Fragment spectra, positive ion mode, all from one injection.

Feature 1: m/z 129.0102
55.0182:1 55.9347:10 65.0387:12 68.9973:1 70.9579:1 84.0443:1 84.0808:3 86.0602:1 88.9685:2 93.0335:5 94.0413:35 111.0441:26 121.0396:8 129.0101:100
Assigned ions: 93.0335 C6H5O+, 65.0387 C5H5+. C6H6ClO+; most likely C6H5ClO as [M+H]+. No structure assigned. Likely class: Phenols. Eluted at 438 s.
Chance of each structure for C6H5ClO [M+H]+: 3-Chlorophenol, Oc1cccc(Cl)c1, p=0.11 | 6-chlorohexa-2,4-diyn-1-ol, OCC#CC#CCCl, p=0.11 | 2-chlorocyclohexa-2,5-dien-1-one, O=C1C=CCC=C1Cl, p=0.11 | 4-Chlorophenol, Oc1ccc(Cl)cc1, p=0.11 | none of these, p=0.56

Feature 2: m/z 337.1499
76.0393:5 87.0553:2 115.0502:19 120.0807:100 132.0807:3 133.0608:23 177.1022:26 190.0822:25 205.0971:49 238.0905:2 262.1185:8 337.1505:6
Main product ions: 205.0971 C11H13N2O2+, 120.0807 C8H10N+. C15H21N4O5+; most likely C15H20N4O5 as [M+H]+. No structure assigned. Eluted at 446 s.
Chance of each structure for C15H20N4O5 [M+H]+: NC(Cc1ccccc1)C(=O)NCC(=O)NCC(=O)NCC(=O)O (in silico), p=0.21 | none of these, p=0.79

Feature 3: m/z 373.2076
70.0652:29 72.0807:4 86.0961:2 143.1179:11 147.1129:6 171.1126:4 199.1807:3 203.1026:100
Fragment formulas: 203.1026 C8H15N2O4+, 70.0652 C4H8N+. C16H29N4O6+; most likely C16H28N4O6 as [M+H]+. No structure assigned. Likely class: Polypeptides. Eluted at 434 s.

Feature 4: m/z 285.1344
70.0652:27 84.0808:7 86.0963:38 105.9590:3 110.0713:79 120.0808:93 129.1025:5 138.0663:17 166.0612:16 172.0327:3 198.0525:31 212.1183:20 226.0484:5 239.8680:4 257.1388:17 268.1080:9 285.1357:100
Fragments: 120.0808 C8H10N+, 110.0713 C5H8N3+, 86.0963 C5H12N+, 70.0652 C4H8N+. Ion formula C15H17N4O2+; adduct and structure open. Eluted at 448 s.

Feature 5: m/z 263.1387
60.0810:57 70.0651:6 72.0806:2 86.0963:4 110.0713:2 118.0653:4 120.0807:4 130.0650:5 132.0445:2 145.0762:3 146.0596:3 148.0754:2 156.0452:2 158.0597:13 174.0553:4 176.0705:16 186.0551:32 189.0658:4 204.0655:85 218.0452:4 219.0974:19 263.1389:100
Ion formula C14H19N2O3+; adduct and structure open. Eluted at 447 s.
Chance of each structure for C14H18N2O3 [M]+: C[N+](C)(C)C(Cc1c[nH]c2ccc(O)cc12)C(=O)[O-], p=0.10 | none of these, p=0.90

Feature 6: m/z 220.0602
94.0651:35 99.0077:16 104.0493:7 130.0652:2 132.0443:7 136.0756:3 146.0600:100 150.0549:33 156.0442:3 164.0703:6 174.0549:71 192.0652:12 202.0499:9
Fragment formulas: 202.0499 C11H8NO3+, 192.0652 C10H10NO3+, 174.0549 C10H8NO2+, 150.0549 C8H8NO2+, 146.0600 C9H8NO+, 99.0077 C4H3O3+. Ion formula C11H10NO4+; adduct and structure open. Eluted at 444 s.

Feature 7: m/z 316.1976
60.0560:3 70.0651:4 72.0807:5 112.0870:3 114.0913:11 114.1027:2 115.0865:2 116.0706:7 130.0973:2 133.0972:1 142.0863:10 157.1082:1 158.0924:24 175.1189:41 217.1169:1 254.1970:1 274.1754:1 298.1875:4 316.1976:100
Main product ions: 175.1189 C6H15N4O2+, 158.0924 C6H12N3O2+, 116.0706 C5H10NO2+, 114.0913 C6H12NO+, 72.0807 C4H10N+, 70.0651 C4H8N+. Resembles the [M+H]+ spectrum of isoleucylarginine (CCC(C)C(N)C(=O)NC(CCCN=C(N)N)C(=O)O, m/z 288.2030); the precursor differs by +CO. Likely C13H25N5O4, observed as [M+H]+. Treat the relationship as a lead only. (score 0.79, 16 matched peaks). Eluted at 443 s.

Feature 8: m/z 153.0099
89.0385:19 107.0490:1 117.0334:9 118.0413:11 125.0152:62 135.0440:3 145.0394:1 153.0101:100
Main product ions: 125.0152 C7H6Cl+, 117.0334 C8H5O+, 89.0385 C7H5+. Ion formula C8H6ClO+; adduct and structure open. Eluted at 438 s.
Chance of each structure for C8H5ClO [M+H]+: 2-chloro-5-ethynylphenol, C#Cc1ccc(Cl)c(O)c1, p=0.05 | 5-chloro-1-benzofuran, Clc1ccc2occc2c1, p=0.05 | none of these, p=0.90

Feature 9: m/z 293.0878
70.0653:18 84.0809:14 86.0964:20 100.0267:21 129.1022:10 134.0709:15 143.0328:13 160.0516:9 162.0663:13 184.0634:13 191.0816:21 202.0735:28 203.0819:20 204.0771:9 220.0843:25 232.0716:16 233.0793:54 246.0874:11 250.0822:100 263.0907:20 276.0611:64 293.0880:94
Main product ions: 276.0611 C12H10N3O5+, 250.0822 C11H12N3O4+, 191.0816 C10H11N2O2+. C12H13N4O5+; most likely C12H12N4O5 as [M+H]+. No structure assigned. Eluted at 447 s.

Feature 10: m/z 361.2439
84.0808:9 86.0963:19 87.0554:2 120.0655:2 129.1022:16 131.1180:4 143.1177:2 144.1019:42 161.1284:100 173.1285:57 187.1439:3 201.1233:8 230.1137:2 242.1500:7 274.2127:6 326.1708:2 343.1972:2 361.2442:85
Fragments: 173.1285 C8H17N2O2+, 161.1284 C7H17N2O2+, 144.1019 C7H14NO2+, 129.1022 C6H13N2O+, 86.0963 C5H12N+, 84.0808 C5H10N+. C16H33N4O5+; most likely C16H32N4O5 as [M+H]+. No structure assigned. Eluted at 446 s.

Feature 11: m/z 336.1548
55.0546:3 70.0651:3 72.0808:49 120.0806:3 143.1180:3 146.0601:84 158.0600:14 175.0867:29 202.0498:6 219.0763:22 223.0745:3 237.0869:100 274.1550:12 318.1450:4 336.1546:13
Main product ions: 237.0869 C11H13N2O4+, 219.0763 C11H11N2O3+, 175.0867 C10H11N2O+, 158.0600 C10H8NO+, 146.0601 C9H8NO+, 72.0808 C4H10N+. C16H22N3O5+; most likely C16H21N3O5 as [M+H]+. No structure assigned. Likely class: Carboxylic acids and derivatives. Eluted at 446 s.
Chance of each structure for C16H21N3O5 [M+H]+: CC(C)C(N)C(=O)NC(CC1(O)C(=O)Nc2ccccc21)C(=O)O (in silico), p=0.16 | none of these, p=0.84

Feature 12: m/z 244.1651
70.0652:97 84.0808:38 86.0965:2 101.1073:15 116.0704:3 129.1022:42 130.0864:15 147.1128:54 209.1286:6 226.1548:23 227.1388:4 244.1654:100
Main product ions: 147.1128 C6H15N2O2+, 70.0652 C4H8N+. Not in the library, but it fragments like H-Lys-Leu-OH (CC(C)CC(NC(=O)C(N)CCCCN)C(=O)O) offset by -16.0313 = -CH4. That gives C11H21N3O3 ([M+H]+). The formula is firmer than the structure. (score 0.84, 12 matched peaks). Eluted at 434 s.

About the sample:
Organism or sample type: Homo sapiens
Preparation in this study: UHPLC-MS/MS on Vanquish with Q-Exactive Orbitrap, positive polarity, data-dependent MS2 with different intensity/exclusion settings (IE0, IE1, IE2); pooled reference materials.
Material: vaginal fluid
Method: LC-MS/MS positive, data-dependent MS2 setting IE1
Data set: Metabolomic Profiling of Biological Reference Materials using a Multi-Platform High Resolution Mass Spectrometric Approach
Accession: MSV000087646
